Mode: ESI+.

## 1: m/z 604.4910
604.492:85[C35H67NNaO5+ precursor] 545.258:4 363.271:20 362.267:100[C20H37NNaO3+] 133.104:3 121.104:3
ID: C35H67NNaO5+; most likely C35H67NO5 as [M+Na]+. No structure assigned. Another ion of the same compound would help confirm this. Retention time: 22.3 min.

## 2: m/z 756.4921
495.440:11[C31H59O4+] 285.243:100[C17H33O3+] 229.216:7[C14H29O2+] 211.206:16[C14H27O+] 191.001:6[C6H7O5S+] 184.073:4 137.132:4 127.039:2 123.117:6[C9H15+] 111.117:4 109.101:9[C8H13+] 109.028:2 97.101:5[C7H13+] 95.085:13[C7H11+] 85.101:7[C6H13+] 83.085:3 81.070:6[C6H9+] 71.085:8[C5H11+] 69.069:2 57.070:4
ID: sulfoquinovosyldiacylglycerol; SQDG 14:0_14:0; C37H70O12S; [M+NH4]+. Retention time: 22.8 min.

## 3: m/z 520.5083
282.279:14[C18H36NO+] 264.269:100[C18H34N+] 252.269:13[C17H34N+]
ID: Fragments are those of a ceramide. Mass fits Cer 18:1;O2/16:0, C34H67NO3, as [M+H-H2O]+. Retention time: 22.4 min.

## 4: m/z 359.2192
359.220:100[C20H32NaO4+ precursor] 233.079:4[C11H14NaO4+] 171.078:1[C10H12NaO+]
ID: The ion is C20H32NaO4+. Retention time: 20.5 min.

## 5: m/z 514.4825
496.487:47 496.415:5 478.463:18[C31H60NO2+] 448.463:3 274.277:3 270.279:55[C17H36NO+] 258.243:14[C15H32NO2+] 256.264:100[C16H34NO+] 252.268:63[C17H34N+] 244.227:10[C14H30NO2+] 240.269:8[C16H34N+] 240.233:4 238.253:98[C16H32N+] 226.253:15[C15H32N+] 226.218:2 137.133:3 135.117:2 123.117:7[C9H15+] 121.101:2 111.117:6[C8H15+] 109.101:14[C8H13+] 97.101:11[C7H13+] 95.085:23[C7H11+] 83.085:12[C6H11+] 81.070:18[C6H9+] 70.065:4[C4H8N+] 69.070:8[C5H9+] 67.054:7[C5H7+] 60.044:15[C2H6NO+]
ID: The ion is C31H64NO4+. Retention time: 22.8 min.

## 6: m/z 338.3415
338.342:62[C22H44NO+ precursor] 321.315:32[C22H41O+] 303.304:48[C22H39+] 191.179:15 177.163:18[C13H21+] 170.154:12[C10H20NO+] 163.148:27[C12H19+] 156.138:14[C9H18NO+] 153.127:15[C10H17O+] 149.133:50[C11H17+] 142.122:27[C8H16NO+] 139.112:25[C9H15O+] 137.133:13[C10H17+] 135.117:66[C10H15+] 128.107:34[C7H14NO+] 125.133:17[C9H17+] 125.096:34[C8H13O+] 123.117:23[C9H15+] 121.101:52[C9H13+] 114.091:56[C6H12NO+] 111.117:57[C8H15+] 111.080:39[C7H11O+] 109.101:46[C8H13+] 107.085:27[C8H11+] 100.076:38[C5H10NO+] 97.101:100[C7H13+] 97.065:28[C6H9O+] 95.085:56[C7H11+] 93.070:23[C7H9+] 86.060:16[C4H8NO+] 85.101:25[C6H13+] 83.085:100[C6H11+] 81.070:47[C6H9+] 71.085:33[C5H11+] 69.070:55[C5H9+] 57.070:25[C4H9+]
ID: [M+H]+ of FA 22:1 amide, C22H43NO; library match, given at the level the spectrum supports. Retention time: 22.3 min.

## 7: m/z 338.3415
338.341:100[C22H44NO+ precursor] 321.316:30 303.304:40[C22H39+] 191.180:12 177.163:15[C13H21+] 163.148:23[C12H19+] 156.138:15[C9H18NO+] 153.128:14[C10H17O+] 149.132:42[C11H17+] 142.122:18[C8H16NO+] 139.111:19[C9H15O+] 137.133:11[C10H17+] 135.117:56[C10H15+] 128.107:25[C7H14NO+] 125.133:15[C9H17+] 125.096:24[C8H13O+] 123.117:24[C9H15+] 121.101:42[C9H13+] 114.091:41[C6H12NO+] 111.117:51[C8H15+] 111.080:28[C7H11O+] 109.101:38[C8H13+] 107.085:19[C8H11+] 100.075:25[C5H10NO+] 97.101:84[C7H13+] 97.065:16[C6H9O+] 95.085:46[C7H11+] 93.070:15[C7H9+] 86.060:14[C4H8NO+] 85.101:26[C6H13+] 83.085:77[C6H11+] 81.069:39[C6H9+] 71.085:31[C5H11+] 69.070:51[C5H9+] 67.054:11[C5H7+] 57.070:20[C4H9+]
ID: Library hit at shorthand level: FA 22:1 amide | C22H43NO | [M+H]+. Retention time: 22.5 min.

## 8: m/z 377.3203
377.320:100[C28H41+ precursor] 307.242:13[C23H31+] 293.226:34[C22H29+] 283.242:7[C21H31+] 269.226:10[C20H29+] 265.195:6[C20H25+] 253.195:23[C19H25+] 252.187:41[C19H24+•] 251.180:43[C19H23+] 239.179:5[C18H23+] 237.164:13[C18H21+] 227.179:5[C17H23+] 225.164:17[C17H21+] 223.149:7[C17H19+] 213.164:12[C16H21+] 211.148:18[C16H19+] 209.133:7[C16H17+] 199.148:15[C15H19+] 197.132:10[C15H17+] 195.117:6[C15H15+] 185.132:10[C14H17+] 183.117:26[C14H15+] 171.117:5[C13H15+] 157.101:16[C12H13+] 155.085:6[C12H11+] 145.101:6[C11H13+] 125.132:10[C9H17+] 123.117:7[C9H15+] 121.101:8[C9H13+] 109.101:15[C8H13+] 107.085:7[C8H11+] 95.085:10[C7H11+] 83.085:37[C6H11+] 81.070:27[C6H9+] 69.070:93[C5H9+] 57.070:8[C4H9+]
ID: The ion is C28H41+. Retention time: 23.1 min.

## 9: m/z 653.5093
500.885:4 413.311:8 395.289:17 310.240:11[C21H30N2+•] 285.336:5 191.149:4 176.160:4 145.061:100[C5H9N2O3+] 121.101:7[C9H13+] 116.034:10[C4H6NO3+] 78.050:4 72.041:4 58.088:4
ID: C37H69N2O7+; most likely C37H68N2O7 as [M+H]+. No structure assigned. Likely class: Carboxylic acids and derivatives. Retention time: 22.9 min.
Structure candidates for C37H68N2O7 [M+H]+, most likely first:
CC(C)CCCCCCCC=CCCC(=O)OC(CCCCCCCCCCCC(C)C)CC(=O)NCC(=O)NC(CO)C(=O)O (46%)
CCCCCC=CCCCCCCCC(=O)OC(CCCCCCCC)CCCCCCCC(=O)NCC(=O)NC(CO)C(=O)O (9%)
other (45%)

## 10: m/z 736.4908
328.265:16 311.258:100[C19H35O3+] 280.264:9[C18H34NO+] 237.221:15[C16H29O+] 219.210:13[C16H27+] 201.163:10[C15H21+] 184.072:10[C5H15NO4P+] 173.132:11[C13H17+] 159.117:17[C12H15+] 149.132:18[C11H17+] 147.117:7[C11H15+] 145.101:23[C11H13+] 143.085:11[C11H11+] 137.132:11[C10H17+] 135.117:41[C10H15+] 133.101:14[C10H13+] 131.085:41[C10H11+] 129.069:9[C10H9+] 123.116:14[C9H15+] 121.101:52[C9H13+] 119.085:30[C9H11+] 117.070:27[C9H9+] 111.116:12[C8H15+] 109.101:25[C8H13+] 107.085:33[C8H11+] 105.070:27[C8H9+] 97.101:22[C7H13+] 97.064:14[C6H9O+] 95.085:55[C7H11+] 93.070:45[C7H9+] 91.054:49[C7H7+] 83.085:23[C6H11+] 81.070:46[C6H9+] 79.054:32[C6H7+] 69.070:25[C5H9+] 67.054:29[C5H7+]
ID: The ion is C41H71NO8P+. Likely class: Glycerophospholipids. Retention time: 22.4 min.

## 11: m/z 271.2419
271.242:100[C20H31+ precursor] 256.125:2 243.210:2[C18H27+] 229.195:4[C17H25+] 228.188:1[C17H24+•] 215.179:14[C16H23+] 203.179:3[C15H23+] 201.164:12[C15H21+] 201.128:3 189.164:6[C14H21+] 187.148:11[C14H19+] 177.164:5[C13H21+] 175.148:8[C13H19+] 173.132:8[C13H17+] 163.148:8[C12H19+] 161.132:8[C12H17+] 159.117:7[C12H15+] 151.148:1[C11H19+] 149.133:7[C11H17+] 147.117:9[C11H15+] 145.101:4[C11H13+] 137.132:4[C10H17+] 135.117:6[C10H15+] 133.101:5[C10H13+] 131.085:2[C10H11+] 123.117:5[C9H15+] 121.101:8[C9H13+] 119.086:6[C9H11+] 109.101:8[C8H13+] 107.085:5[C8H11+] 105.070:3[C8H9+] 95.085:9[C7H11+] 93.070:2[C7H9+] 83.085:1[C6H11+] 81.070:7[C6H9+] 69.070:2[C5H9+]
ID: The ion is C20H31+. Retention time: 20.1 min.

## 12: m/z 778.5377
731.550:6 687.125:5 657.240:5 626.286:5 547.840:6 368.100:6 339.074:5 332.724:5 317.944:6 304.875:6 184.073:100[C5H15NO4P+] 133.112:5 125.000:13[C2H6O4P+] 119.856:5 86.096:17[C5H12N+] 66.085:5 57.990:5
ID: [M+H]+ of PC 36:6, C44H76NO8P (rule-based lipid annotation). Retention time: 22.3 min.

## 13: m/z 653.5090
413.301:9[C22H41N2O5+] 409.312:3 395.290:18[C22H39N2O4+] 377.278:5 324.253:10[C19H34NO3+] 310.238:8[C18H32NO3+] 280.265:3 266.249:2 264.232:2 237.221:5[C16H29O+] 201.087:3 185.056:2 159.077:100[C6H11N2O3+] 149.133:2 145.061:50[C5H9N2O3+] 137.133:2 135.116:3 130.050:10[C5H8NO3+] 121.101:3 120.065:8[C4H10NO3+] 116.034:6[C4H6NO3+] 106.050:2 102.055:3 97.101:3 83.085:2
ID: C37H69N2O7+; most likely C37H68N2O7 as [M+H]+. No structure assigned. Likely class: Carboxylic acids and derivatives. Retention time: 23.1 min.
Structure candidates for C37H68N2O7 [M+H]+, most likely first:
CC(C)CCCCCCCC=CCCC(=O)OC(CCCCCCCCCCCC(C)C)CC(=O)NCC(=O)NC(CO)C(=O)O (46%)
CCCCCC=CCCCCCCCC(=O)OC(CCCCCCCC)CCCCCCCC(=O)NCC(=O)NC(CO)C(=O)O (9%)
other (45%)

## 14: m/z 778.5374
603.786:4 537.878:3 537.560:3 375.952:3 373.066:3 356.277:3 323.286:4 271.811:3 226.999:3 221.941:3 196.201:3 184.073:100[C5H15NO4P+] 125.000:17[C2H6O4P+] 117.153:4 107.991:3 86.096:25[C5H12N+] 78.020:3 60.967:3 59.091:3
ID: phosphatidylcholine; PC 36:6; C44H76NO8P; [M+H]+. Only the total of carbons and double bonds is known. Retention time: 22.5 min.

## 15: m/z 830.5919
547.400:27[C33H55O6+] 546.396:54 546.314:6 529.387:13 528.384:29[C36H50NO2+] 522.387:8 521.381:43 520.379:82[C34H50NO3+] 520.301:8 503.356:16 502.367:31[C34H48NO2+] 236.149:19[C10H22NO5+] 218.139:10[C10H20NO4+] 200.128:27[C10H18NO3+] 184.073:19 162.112:42[C7H16NO3+] 159.117:7[C12H15+] 157.101:6[C12H13+] 145.103:12 144.102:99[C7H14NO2+] 143.086:7[C11H11+] 133.101:10[C10H13+] 131.085:20[C10H11+] 121.101:7[C9H13+] 119.085:17[C9H11+] 117.070:17[C9H9+] 107.086:8[C8H11+] 105.070:19[C8H9+] 101.116:7 100.112:100[C6H14N+] 97.064:12[C6H9O+] 95.085:12[C7H11+] 93.070:21[C7H9+] 91.054:30[C7H7+] 81.070:9[C6H9+] 79.054:19[C6H7+]
ID: [M+H]+ of DGTS 42:11, C52H79NO7 (rule-based lipid annotation). Retention time: 20.4 min.

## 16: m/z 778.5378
708.719:4 657.366:3 610.060:4 376.090:3 284.304:3 263.954:3 241.284:3 184.073:100[C5H15NO4P+] 173.916:3 125.000:21[C2H6O4P+] 95.119:4 86.096:22[C5H12N+]
ID: Level 3: PC 36:6 | C44H76NO8P | [M+H]+. Sum composition; the individual chains are not resolved. Retention time: 22.3 min.

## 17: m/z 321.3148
321.315:100[C22H41O+ precursor] 304.308:8 303.305:23[C22H39+] 177.164:4[C13H21+] 163.148:8[C12H19+] 151.148:4[C11H19+] 149.132:13[C11H17+] 139.111:4[C9H15O+] 137.133:8[C10H17+] 136.120:3 135.117:20[C10H15+] 125.132:5[C9H17+] 125.096:6[C8H13O+] 123.117:19[C9H15+] 121.101:16[C9H13+] 111.117:25[C8H15+] 111.080:11[C7H11O+] 110.104:4 109.101:34[C8H13+] 107.085:8[C8H11+] 99.080:4[C6H11O+] 98.104:5 97.101:52[C7H13+] 97.065:12[C6H9O+] 96.088:4 95.085:44[C7H11+] 93.070:6[C7H9+] 85.101:9[C6H13+] 84.089:5 83.085:43[C6H11+] 81.070:30[C6H9+] 71.085:11[C5H11+] 69.070:33[C5H9+] 67.054:9[C5H7+] 57.070:7[C4H9+] 55.054:5[C4H7+]
ID: The ion is C22H41O+. Retention time: 22.2 min.

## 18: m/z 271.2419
271.242:100[C20H31+ precursor] 243.211:2[C18H27+] 229.195:5[C17H25+] 228.188:1 215.179:13[C16H23+] 203.179:2[C15H23+] 201.164:11[C15H21+] 189.164:5[C14H21+] 187.148:11[C14H19+] 187.112:1 177.164:4[C13H21+] 175.148:7[C13H19+] 173.133:9[C13H17+] 163.148:7[C12H19+] 161.133:8[C12H17+] 159.117:7[C12H15+] 149.133:6[C11H17+] 149.059:1 147.117:8[C11H15+] 145.101:4[C11H13+] 137.132:3[C10H17+] 135.117:6[C10H15+] 133.101:5[C10H13+] 131.086:1[C10H11+] 123.117:5[C9H15+] 121.101:6[C9H13+] 119.086:5[C9H11+] 109.101:8[C8H13+] 107.085:5[C8H11+] 105.070:2[C8H9+] 97.101:1[C7H13+] 95.085:7[C7H11+] 93.070:2[C7H9+] 83.085:1[C6H11+] 81.070:5[C6H9+] 69.070:1[C5H9+]
ID: The ion is C20H31+. Retention time: 19.8 min.

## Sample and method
Source given for the study: environmental samples
Mass spectrometer: Q Exactive
Preparation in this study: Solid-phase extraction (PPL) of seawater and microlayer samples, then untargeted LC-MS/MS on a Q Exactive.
Extract: solid-phase extraction (PPL)
Material: total organic matter
Setting: seaspray mesocosm
Title: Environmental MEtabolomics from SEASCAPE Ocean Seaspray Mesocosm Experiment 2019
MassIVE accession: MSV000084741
